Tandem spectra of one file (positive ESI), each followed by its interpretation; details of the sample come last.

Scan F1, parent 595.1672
{457.1119, 100} = C23H21O10+ loss of C4H10O5
{379.0815, 74}
{427.1009, 63} = C22H19O9+ loss of C5H12O6
{325.0708, 59} = C18H13O6+
{409.0913, 58}
{439.1016, 53}
{421.0924, 44}
{337.0706, 37} = C19H13O6+
{481.1095, 33}
{391.0800, 33}
{355.0800, 32} = C19H15O7+
{541.1334, 29} = C27H25O12+ loss of 3 H2O
{499.1211, 26} = C25H23O11+ loss of C2H8O4
{475.1211, 26} = C23H23O11+ loss of C4H8O4
{511.1259, 24} = C26H23O11+ loss of CH8O4
{287.0547, 24} = C15H11O6+
{127.0390, 24}
{523.1240, 23} = C27H23O11+ loss of H8O4
{403.0808, 22}
{559.1465, 21} = C27H27O13+ loss of 2 H2O
{349.0704, 21}
{307.0606, 20} = C18H11O5+
Annotation: Neutral formula C27H30O15 ([M+H]+); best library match Vicenin 2, SMILES O=c1cc(-c2ccc(O)cc2)oc2c(C3OC(CO)C(O)C(O)C3O)c(O)c(C3OC(CO)C(O)C(O)C3O)c(O)c12. Stereochemistry is not determined. Observed at 3.2 min.

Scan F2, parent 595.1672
{457.1142, 100} = C23H21O10+ loss of C4H10O5
{379.0813, 74}
{427.1015, 70} = C22H19O9+ loss of C5H12O6
{325.0703, 67} = C18H13O6+
{409.0892, 61}
{439.1009, 61}
{421.0893, 42}
{481.1121, 36} = C25H21O10+ loss of C2H10O5
{523.1216, 35} = C27H23O11+ loss of H8O4
{403.0809, 33}
{337.0702, 32} = C19H13O6+
{355.0816, 30} = C19H15O7+
{391.0807, 29}
{127.0392, 25}
{541.1330, 22} = C27H25O12+ loss of 3 H2O
{499.1239, 22} = C25H23O11+ loss of C2H8O4
{349.0707, 22}
{511.1234, 17} = C26H23O11+ loss of CH8O4
{475.1254, 16}
{271.0588, 16}
{287.0547, 15} = C15H11O6+
{336.8506, 15}
Annotation: Putatively Vicenin 2 (C27H30O15, [M+H]+): O=c1cc(-c2ccc(O)cc2)oc2c(C3OC(CO)C(O)C(O)C3O)c(O)c(C3OC(CO)C(O)C(O)C3O)c(O)c12 Alternative with the same formula: 5,7-dihydroxy-3-(4-hydroxyphenyl)-6,8-bis[3,4,5-trihydroxy-6-(hydroxymethyl)oxan-2-yl]chromen-4-one (O=c1c(-c2ccc(O)cc2)coc2c(C3OC(CO)C(O)C(O)C3O)c(O)c(C3OC(CO)C(O)C(O)C3O)c(O)c12). Observed at 3.1 min.

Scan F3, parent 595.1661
{457.1129, 100} = C23H21O10+ loss of C4H10O5
{379.0808, 82}
{325.0704, 72} = C18H13O6+
{409.0917, 71}
{427.1028, 60} = C22H19O9+ loss of C5H12O6
{439.1025, 52}
{421.0915, 50}
{337.0709, 43} = C19H13O6+
{481.1131, 39} = C25H21O10+ loss of C2H10O5
{355.0805, 34} = C19H15O7+
{541.1346, 31} = C27H25O12+ loss of 3 H2O
{523.1243, 29} = C27H23O11+ loss of H8O4
{391.0814, 28}
{403.0801, 28}
{499.1230, 23} = C25H23O11+ loss of C2H8O4
{559.1428, 22} = C27H27O13+ loss of 2 H2O
{511.1248, 21} = C26H23O11+ loss of CH8O4
{475.1234, 20}
{349.0711, 20}
{295.0596, 19} = C17H11O5+
{307.0598, 19} = C18H11O5+
{445.0923, 12} = C25H17O8+ loss of C2H14O7
Annotation: Vicenin 2, C27H30O15, [M+H]+, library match (level 2). SMILES O=c1cc(-c2ccc(O)cc2)oc2c(C3OC(CO)C(O)C(O)C3O)c(O)c(C3OC(CO)C(O)C(O)C3O)c(O)c12. Observed at 3.4 min.

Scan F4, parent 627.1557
{303.0499, 100} = C15H11O7+
{319.0446, 37} = C15H11O8+
{465.1017, 12} = C21H21O12+ loss of C6H10O5
{85.0289, 10} = C4H5O2+
Annotation: C27H31O17+; most likely C27H30O17 as [M+H]+. No structure assigned. Likely class: Flavonoids. Observed at 3.5 min.

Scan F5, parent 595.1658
{457.1126, 100} = C23H21O10+ loss of C4H10O5
{379.0808, 79}
{325.0704, 73} = C18H13O6+
{409.0919, 71}
{427.1021, 70} = C22H19O9+ loss of C5H12O6
{439.1027, 49}
{421.0915, 47}
{481.1125, 42} = C25H21O10+ loss of C2H10O5
{355.0810, 38} = C19H15O7+
{337.0707, 37} = C19H13O6+
{391.0803, 36}
{523.1243, 31} = C27H23O11+ loss of H8O4
{403.0804, 30}
{541.1335, 29} = C27H25O12+ loss of 3 H2O
{475.1210, 24} = C23H23O11+ loss of C4H8O4
{307.0607, 23} = C18H11O5+
{499.1227, 21} = C25H23O11+ loss of C2H8O4
{511.1231, 21} = C26H23O11+ loss of CH8O4
{349.0695, 21}
{559.1436, 20} = C27H27O13+ loss of 2 H2O
{295.0596, 16} = C17H11O5+
{463.1043, 13} = C25H19O9+ loss of C2H12O6
Annotation: Vicenin 2, C27H30O15, [M+H]+, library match (level 2). SMILES O=c1cc(-c2ccc(O)cc2)oc2c(C3OC(CO)C(O)C(O)C3O)c(O)c(C3OC(CO)C(O)C(O)C3O)c(O)c12. Observed at 3.4 min.

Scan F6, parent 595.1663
{457.1128, 100} = C23H21O10+ loss of C4H10O5
{379.0807, 67}
{325.0703, 60} = C18H13O6+
{409.0916, 58}
{427.1023, 54} = C22H19O9+ loss of C5H12O6
{439.1021, 42}
{421.0916, 38}
{481.1129, 35} = C25H21O10+ loss of C2H10O5
{337.0705, 35} = C19H13O6+
{355.0809, 31} = C19H15O7+
{541.1336, 26} = C27H25O12+ loss of 3 H2O
{523.1239, 25} = C27H23O11+ loss of H8O4
{391.0811, 23}
{403.0815, 22}
{559.1442, 20} = C27H27O13+ loss of 2 H2O
{349.0695, 19}
{511.1240, 17} = C26H23O11+ loss of CH8O4
{499.1223, 17} = C25H23O11+ loss of C2H8O4
{307.0604, 16} = C18H11O5+
{475.1207, 15} = C23H23O11+ loss of C4H8O4
{295.0603, 13} = C17H11O5+
{463.1030, 12} = C25H19O9+ loss of C2H12O6
Annotation: Neutral formula C27H30O15 ([M+H]+); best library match Vicenin 2, SMILES C(O)C1OC(c2c(O)c(C3OC(CO)C(O)C(O)C3O)c3oc(-c4ccc(O)cc4)cc(=O)c3c2O)C(O)C(O)C1O. Observed at 3.3 min.

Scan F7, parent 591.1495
{139.0390, 100} = C7H7O3+
{283.0598, 27} = C16H11O5+
{301.0701, 22} = C16H13O6+
{421.0910, 10} = C23H17O8+ loss of C8H10O4
{287.0546, 9} = C15H11O6+
{163.0389, 9} = C9H7O3+
{123.0442, 7} = C7H7O2+
{188.0705, 7}
{151.0389, 6} = C8H7O3+
{179.0335, 5} = C9H7O4+
{291.0862, 5} = C15H15O6+
{336.8279, 4}
{205.0975, 4}
Annotation: C31H27O12+; most likely C31H26O12 as [M+H]+. No structure assigned. Observed at 3.4 min.

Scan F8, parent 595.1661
{457.1126, 100} = C23H21O10+ loss of C4H10O5
{379.0807, 74}
{409.0914, 71}
{325.0704, 66} = C18H13O6+
{427.1025, 59} = C22H19O9+ loss of C5H12O6
{439.1022, 51}
{421.0909, 43}
{481.1135, 40} = C25H21O10+ loss of C2H10O5
{337.0706, 39} = C19H13O6+
{355.0807, 38} = C19H15O7+
{391.0805, 32}
{541.1336, 30} = C27H25O12+ loss of 3 H2O
{403.0811, 28}
{523.1232, 27} = C27H23O11+ loss of H8O4
{499.1227, 22} = C25H23O11+ loss of C2H8O4
{475.1228, 21}
{511.1224, 20} = C26H23O11+ loss of CH8O4
{307.0587, 20} = C18H11O5+
{349.0700, 20}
{559.1439, 19} = C27H27O13+ loss of 2 H2O
{188.0709, 18}
{295.0597, 15} = C17H11O5+
Annotation: Putatively Vicenin 2 (C27H30O15, [M+H]+): O=c1cc(-c2ccc(O)cc2)oc2c(C3OC(CO)C(O)C(O)C3O)c(O)c(C3OC(CO)C(O)C(O)C3O)c(O)c12. Observed at 3.4 min.

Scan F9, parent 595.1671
{457.1131, 100} = C23H21O10+ loss of C4H10O5
{325.0701, 79} = C18H13O6+
{379.0802, 73}
{409.0912, 66}
{427.1018, 56} = C22H19O9+ loss of C5H12O6
{439.1028, 52}
{337.0702, 48} = C19H13O6+
{421.0912, 43}
{355.0817, 40} = C19H15O7+
{481.1117, 34} = C25H21O10+ loss of C2H10O5
{127.0389, 29}
{287.0551, 25} = C15H11O6+
{391.0797, 24}
{541.1336, 23} = C27H25O12+ loss of 3 H2O
{523.1207, 22} = C27H23O11+ loss of H8O4
{403.0802, 21}
{349.0711, 20}
{295.0606, 18} = C17H11O5+
{475.1219, 18}
{307.0594, 16} = C18H11O5+
{559.1467, 16} = C27H27O13+ loss of 2 H2O
{336.8623, 16}
Annotation: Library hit: Vicenin 2; C27H30O15; [M+H]+; o1c(-c2ccc(O)cc2)cc(=O)c2c(O)c(C3OC(CO)C(O)C(O)C3O)c(O)c(C3OC(CO)C(O)C(O)C3O)c12. Observed at 3.2 min.

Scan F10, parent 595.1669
{457.1126, 100} = C23H21O10+ loss of C4H10O5
{379.0811, 85}
{409.0916, 71}
{427.1024, 70} = C22H19O9+ loss of C5H12O6
{325.0704, 63} = C18H13O6+
{439.1016, 49}
{421.0912, 47}
{355.0809, 38} = C19H15O7+
{481.1126, 37} = C25H21O10+ loss of C2H10O5
{337.0701, 31} = C19H13O6+
{541.1340, 30} = C27H25O12+ loss of 3 H2O
{523.1228, 28} = C27H23O11+ loss of H8O4
{391.0806, 28}
{403.0805, 27}
{349.0702, 24}
{499.1220, 23} = C25H23O11+ loss of C2H8O4
{475.1219, 21}
{307.0598, 20} = C18H11O5+
{511.1222, 19} = C26H23O11+ loss of CH8O4
{559.1442, 19} = C27H27O13+ loss of 2 H2O
{463.1011, 16} = C25H19O9+ loss of C2H12O6
{295.0593, 14} = C17H11O5+
Annotation: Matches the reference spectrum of Vicenin 2. Formula C27H30O15, ion [M+H]+, structure O=c1cc(-c2ccc(O)cc2)oc2c(C3OC(CO)C(O)C(O)C3O)c(O)c(C3OC(CO)C(O)C(O)C3O)c(O)c12. Observed at 3.3 min.

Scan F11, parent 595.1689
{457.1128, 100} = C23H21O10+ loss of C4H10O5
{379.0807, 79}
{325.0703, 72} = C18H13O6+
{409.0920, 70}
{427.1026, 63} = C22H19O9+ loss of C5H12O6
{439.1019, 45}
{127.0391, 43}
{337.0701, 41} = C19H13O6+
{421.0914, 39}
{287.0546, 38} = C15H11O6+
{355.0807, 36} = C19H15O7+
{481.1118, 33} = C25H21O10+ loss of C2H10O5
{541.1353, 31} = C27H25O12+ loss of 3 H2O
{391.0804, 29}
{403.0813, 28}
{511.1234, 23} = C26H23O11+ loss of CH8O4
{523.1262, 23} = C27H23O11+ loss of H8O4
{139.0391, 23}
{295.0598, 19} = C17H11O5+
{559.1478, 19} = C27H27O13+ loss of 2 H2O
{475.1235, 19}
{349.0691, 18}
Annotation: Putatively Vicenin 2 (C27H30O15, [M+H]+): O=c1cc(-c2ccc(O)cc2)oc2c(C3OC(CO)C(O)C(O)C3O)c(O)c(C3OC(CO)C(O)C(O)C3O)c(O)c12. Observed at 3.3 min.

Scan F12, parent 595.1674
{457.1132, 100} = C23H21O10+ loss of C4H10O5
{427.1024, 68} = C22H19O9+ loss of C5H12O6
{409.0917, 63}
{325.0708, 60} = C18H13O6+
{379.0804, 54}
{439.1027, 45}
{355.0813, 36} = C19H15O7+
{481.1125, 35} = C25H21O10+ loss of C2H10O5
{421.0916, 32}
{337.0692, 32} = C19H13O6+
{391.0811, 31}
{523.1228, 25} = C27H23O11+ loss of H8O4
{541.1357, 24} = C27H25O12+ loss of 3 H2O
{559.1448, 22} = C27H27O13+ loss of 2 H2O
{511.1240, 21} = C26H23O11+ loss of CH8O4
{499.1240, 19} = C25H23O11+ loss of C2H8O4
{403.0812, 19}
{349.0706, 19}
{307.0611, 18} = C18H11O5+
{127.0392, 16}
{295.0604, 15} = C17H11O5+
{336.8745, 14}
Annotation: Level 2: Vicenin 2 | C27H30O15 | [M+H]+ | O=c1cc(-c2ccc(O)cc2)oc2c(C3OC(CO)C(O)C(O)C3O)c(O)c(C3OC(CO)C(O)C(O)C3O)c(O)c12 The spectrum does not separate it from 5,7-dihydroxy-3-(4-hydroxyphenyl)-6,8-bis[3,4,5-trihydroxy-6-(hydroxymethyl)oxan-2-yl]chromen-4-one (O=c1c(-c2ccc(O)cc2)coc2c(C3OC(CO)C(O)C(O)C3O)c(O)c(C3OC(CO)C(O)C(O)C3O)c(O)c12). Observed at 3.2 min.

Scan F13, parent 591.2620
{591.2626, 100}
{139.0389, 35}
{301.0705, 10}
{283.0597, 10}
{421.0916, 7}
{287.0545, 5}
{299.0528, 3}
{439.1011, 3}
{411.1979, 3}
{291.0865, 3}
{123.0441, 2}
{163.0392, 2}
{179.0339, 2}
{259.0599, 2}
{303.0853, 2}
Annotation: Unknown. Observed at 3.3 min.

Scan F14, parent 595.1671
{457.1124, 100} = C23H21O10+ loss of C4H10O5
{409.0914, 77}
{427.1018, 68} = C22H19O9+ loss of C5H12O6
{379.0807, 67}
{325.0701, 63} = C18H13O6+
{439.1014, 50}
{355.0807, 32} = C19H15O7+
{481.1128, 29} = C25H21O10+ loss of C2H10O5
{421.0921, 29}
{337.0692, 27} = C19H13O6+
{541.1353, 26} = C27H25O12+ loss of 3 H2O
{391.0792, 26}
{403.0811, 23}
{499.1211, 21} = C25H23O11+ loss of C2H8O4
{287.0548, 21} = C15H11O6+
{523.1239, 21} = C27H23O11+ loss of H8O4
{127.0392, 20}
{511.1232, 20} = C26H23O11+ loss of CH8O4
{307.0604, 18} = C18H11O5+
{475.1206, 16} = C23H23O11+ loss of C4H8O4
{559.1429, 16} = C27H27O13+ loss of 2 H2O
{295.0605, 15} = C17H11O5+
Annotation: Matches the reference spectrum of Vicenin 2. Formula C27H30O15, ion [M+H]+, structure O=c1cc(-c2ccc(O)cc2)oc2c(C3OC(CO)C(O)C(O)C3O)c(O)c(C3OC(CO)C(O)C(O)C3O)c(O)c12. Observed at 3.2 min.

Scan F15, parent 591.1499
{139.0389, 100} = C7H7O3+
{283.0601, 27} = C16H11O5+
{301.0699, 16} = C16H13O6+
{421.0931, 11} = C23H17O8+ loss of C8H10O4
{188.0707, 8}
{287.0538, 8} = C15H11O6+
{163.0392, 8} = C9H7O3+
{291.0873, 7} = C15H15O6+
{123.0443, 6} = C7H7O2+
{151.0389, 6} = C8H7O3+
{299.0544, 5} = C16H11O6+
Annotation: C31H27O12+; most likely C31H26O12 as [M+H]+. No structure assigned. Observed at 3.3 min.

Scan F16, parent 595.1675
{457.1133, 100} = C23H21O10+ loss of C4H10O5
{379.0813, 88}
{409.0912, 78}
{325.0699, 76} = C18H13O6+
{427.1032, 62} = C22H19O9+ loss of C5H12O6
{439.1027, 57}
{421.0911, 46}
{127.0391, 43}
{337.0712, 40} = C19H13O6+
{481.1125, 40} = C25H21O10+ loss of C2H10O5
{355.0806, 39} = C19H15O7+
{287.0551, 35} = C15H11O6+
{403.0789, 35}
{391.0811, 35}
{523.1252, 32} = C27H23O11+ loss of H8O4
{541.1346, 28} = C27H25O12+ loss of 3 H2O
{349.0699, 25}
{139.0393, 25}
{559.1475, 23} = C27H27O13+ loss of 2 H2O
{475.1233, 23}
{511.1237, 21} = C26H23O11+ loss of CH8O4
{499.1244, 19} = C25H23O11+ loss of C2H8O4
Annotation: [M+H]+ of Vicenin 2 (C27H30O15); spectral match. O=c1cc(-c2ccc(O)cc2)oc2c(C3OC(CO)C(O)C(O)C3O)c(O)c(C3OC(CO)C(O)C(O)C3O)c(O)c12. Observed at 3.2 min.

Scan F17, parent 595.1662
{457.1130, 100} = C23H21O10+ loss of C4H10O5
{379.0808, 74}
{409.0916, 68}
{325.0704, 65} = C18H13O6+
{427.1021, 60} = C22H19O9+ loss of C5H12O6
{439.1023, 48}
{337.0707, 38} = C19H13O6+
{421.0911, 36}
{355.0807, 33} = C19H15O7+
{481.1139, 32} = C25H21O10+ loss of C2H10O5
{523.1246, 28} = C27H23O11+ loss of H8O4
{541.1340, 26} = C27H25O12+ loss of 3 H2O
{391.0820, 25}
{403.0806, 25}
{475.1230, 22}
{511.1239, 21} = C26H23O11+ loss of CH8O4
{559.1440, 20} = C27H27O13+ loss of 2 H2O
{499.1222, 20} = C25H23O11+ loss of C2H8O4
{349.0704, 20}
{307.0595, 17} = C18H11O5+
{295.0602, 15} = C17H11O5+
{463.1034, 14} = C25H19O9+ loss of C2H12O6
Annotation: [M+H]+, C27H30O15, O=c1cc(-c2ccc(O)cc2)oc2c(C3OC(CO)C(O)C(O)C3O)c(O)c(C3OC(CO)C(O)C(O)C3O)c(O)c12, Vicenin 2 [level 2]. Observed at 3.4 min.

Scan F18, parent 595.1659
{457.1124, 100} = C23H21O10+ loss of C4H10O5
{379.0809, 74}
{325.0703, 68} = C18H13O6+
{409.0915, 66}
{427.1026, 59} = C22H19O9+ loss of C5H12O6
{439.1023, 50}
{421.0912, 42}
{481.1123, 36} = C25H21O10+ loss of C2H10O5
{337.0699, 34} = C19H13O6+
{355.0813, 33} = C19H15O7+
{541.1356, 30} = C27H25O12+ loss of 3 H2O
{403.0803, 29}
{523.1234, 28} = C27H23O11+ loss of H8O4
{391.0819, 24}
{349.0705, 23}
{511.1240, 20} = C26H23O11+ loss of CH8O4
{475.1216, 18}
{188.0706, 18}
{559.1445, 18} = C27H27O13+ loss of 2 H2O
{307.0598, 17} = C18H11O5+
{499.1249, 17} = C25H23O11+ loss of C2H8O4
{295.0593, 13} = C17H11O5+
Annotation: Level 2: Vicenin 2 | C27H30O15 | [M+H]+ | O=c1cc(-c2ccc(O)cc2)oc2c(C3OC(CO)C(O)C(O)C3O)c(O)c(C3OC(CO)C(O)C(O)C3O)c(O)c12. Observed at 3.4 min.

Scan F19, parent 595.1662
{457.1126, 100} = C23H21O10+ loss of C4H10O5
{379.0811, 74}
{325.0703, 63} = C18H13O6+
{409.0914, 62}
{427.1023, 61} = C22H19O9+ loss of C5H12O6
{439.1021, 49}
{421.0918, 44}
{337.0706, 35} = C19H13O6+
{481.1119, 35} = C25H21O10+ loss of C2H10O5
{355.0807, 33} = C19H15O7+
{391.0807, 30}
{403.0806, 26}
{523.1238, 26} = C27H23O11+ loss of H8O4
{541.1334, 26} = C27H25O12+ loss of 3 H2O
{475.1233, 20}
{559.1451, 20} = C27H27O13+ loss of 2 H2O
{511.1240, 19} = C26H23O11+ loss of CH8O4
{349.0701, 19}
{295.0598, 17} = C17H11O5+
{307.0602, 17} = C18H11O5+
{499.1246, 17} = C25H23O11+ loss of C2H8O4
{505.1115, 13} = C27H21O10+ loss of H10O5
Annotation: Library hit: Vicenin 2; C27H30O15; [M+H]+; O=c1cc(-c2ccc(O)cc2)oc2c(C3OC(CO)C(O)C(O)C3O)c(O)c(C3OC(CO)C(O)C(O)C3O)c(O)c12. Observed at 3.4 min.

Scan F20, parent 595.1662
{457.1128, 100} = C23H21O10+ loss of C4H10O5
{379.0808, 76}
{409.0912, 69}
{325.0705, 65} = C18H13O6+
{427.1026, 62} = C22H19O9+ loss of C5H12O6
{439.1027, 49}
{421.0915, 43}
{355.0804, 38} = C19H15O7+
{481.1130, 37} = C25H21O10+ loss of C2H10O5
{337.0705, 35} = C19H13O6+
{403.0816, 26}
{541.1329, 26} = C27H25O12+ loss of 3 H2O
{391.0819, 25}
{523.1246, 25} = C27H23O11+ loss of H8O4
{511.1235, 22} = C26H23O11+ loss of CH8O4
{307.0595, 21} = C18H11O5+
{349.0700, 21}
{559.1444, 21} = C27H27O13+ loss of 2 H2O
{499.1247, 19} = C25H23O11+ loss of C2H8O4
{475.1221, 18}
{295.0594, 15} = C17H11O5+
{463.1030, 13} = C25H19O9+ loss of C2H12O6
Annotation: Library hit: Vicenin 2; C27H30O15; [M+H]+; c1(=O)cc(-c2ccc(O)cc2)oc2c(C3OC(CO)C(O)C(O)C3O)c(O)c(C3OC(CO)C(O)C(O)C3O)c(O)c12. Observed at 3.3 min.

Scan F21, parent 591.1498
{139.0389, 100} = C7H7O3+
{188.0704, 35}
{301.0711, 32} = C16H13O6+
{283.0600, 32} = C16H11O5+
{205.0976, 24}
{421.0934, 20} = C23H17O8+ loss of C8H10O4
{287.0553, 12} = C15H11O6+
{123.0440, 12} = C7H7O2+
{336.8391, 10}
{163.0388, 10} = C9H7O3+
{299.0558, 9} = C16H11O6+
{291.0862, 8} = C15H15O6+
{151.0384, 8} = C8H7O3+
{336.8022, 7}
{303.0876, 5} = C16H15O6+
{255.0646, 5} = C15H11O4+
{82.9269, 5}
{526.6337, 4}
Annotation: C31H27O12+; most likely C31H26O12 as [M+H]+. No structure assigned. Observed at 3.3 min.

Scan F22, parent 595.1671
{379.0811, 100}
{457.1119, 94} = C23H21O10+ loss of C4H10O5
{325.0699, 85} = C18H13O6+
{409.0920, 75}
{427.1015, 75} = C22H19O9+ loss of C5H12O6
{439.1046, 56}
{421.0924, 43}
{337.0700, 40} = C19H13O6+
{481.1112, 40} = C25H21O10+ loss of C2H10O5
{391.0787, 32}
{541.1348, 32} = C27H25O12+ loss of 3 H2O
{127.0388, 31}
{355.0826, 29} = C19H15O7+
{403.0806, 29}
{307.0595, 26} = C18H11O5+
{336.8675, 24}
{559.1438, 23} = C27H27O13+ loss of 2 H2O
{499.1247, 23} = C25H23O11+ loss of C2H8O4
{349.0705, 23}
{287.0550, 23} = C15H11O6+
{523.1218, 22} = C27H23O11+ loss of H8O4
{475.1229, 21}
Annotation: [M+H]+, C27H30O15, C1(c2c(O)c(C3OC(CO)C(O)C(O)C3O)c(O)c3c(=O)cc(-c4ccc(O)cc4)oc23)OC(CO)C(O)C(O)C1O, Vicenin 2 [level 2]. Observed at 3.2 min.

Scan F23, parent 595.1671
{457.1135, 100} = C23H21O10+ loss of C4H10O5
{379.0802, 76}
{427.1026, 69} = C22H19O9+ loss of C5H12O6
{409.0919, 67}
{325.0707, 66} = C18H13O6+
{439.1013, 57}
{421.0919, 54}
{481.1145, 41} = C25H21O10+ loss of C2H10O5
{337.0706, 39} = C19H13O6+
{403.0806, 39}
{391.0781, 38}
{355.0826, 37} = C19H15O7+
{523.1240, 26} = C27H23O11+ loss of H8O4
{349.0698, 25}
{511.1242, 25} = C26H23O11+ loss of CH8O4
{559.1440, 25} = C27H27O13+ loss of 2 H2O
{475.1212, 24} = C23H23O11+ loss of C4H8O4
{336.8766, 24}
{541.1334, 24} = C27H25O12+ loss of 3 H2O
{499.1263, 22} = C25H23O11+ loss of C2H8O4
{127.0391, 21}
{445.0934, 19} = C25H17O8+ loss of C2H14O7
Annotation: Putatively Vicenin 2 (C27H30O15, [M+H]+): O=c1cc(-c2ccc(O)cc2)oc2c(C3OC(CO)C(O)C(O)C3O)c(O)c(C3OC(CO)C(O)C(O)C3O)c(O)c12. Observed at 3.1 min.

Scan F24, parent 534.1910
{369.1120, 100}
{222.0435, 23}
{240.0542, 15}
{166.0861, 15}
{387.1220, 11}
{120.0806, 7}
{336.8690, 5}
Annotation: Unassigned. Observed at 2.6 min.

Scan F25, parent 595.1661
{457.1130, 100} = C23H21O10+ loss of C4H10O5
{379.0809, 71}
{325.0705, 62} = C18H13O6+
{409.0919, 60}
{427.1026, 60} = C22H19O9+ loss of C5H12O6
{439.1024, 47}
{421.0914, 38}
{355.0812, 35} = C19H15O7+
{481.1124, 34} = C25H21O10+ loss of C2H10O5
{337.0706, 33} = C19H13O6+
{391.0806, 30}
{403.0809, 30}
{523.1240, 28} = C27H23O11+ loss of H8O4
{541.1340, 26} = C27H25O12+ loss of 3 H2O
{559.1451, 23} = C27H27O13+ loss of 2 H2O
{475.1231, 21}
{349.0695, 19}
{511.1238, 18} = C26H23O11+ loss of CH8O4
{499.1231, 17} = C25H23O11+ loss of C2H8O4
{295.0600, 16} = C17H11O5+
{307.0597, 15} = C18H11O5+
{505.1142, 12} = C27H21O10+ loss of H10O5
Annotation: Vicenin 2, C27H30O15, [M+H]+, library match (level 2). SMILES O=c1cc(-c2ccc(O)cc2)oc2c(C3OC(CO)C(O)C(O)C3O)c(O)c(C3OC(CO)C(O)C(O)C3O)c(O)c12. Observed at 3.5 min.

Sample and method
Sample origin: Glycyrrhiza lepidota
Instrument: Orbitrap Fusion
Setting: botanical garden, adult live plants
Title: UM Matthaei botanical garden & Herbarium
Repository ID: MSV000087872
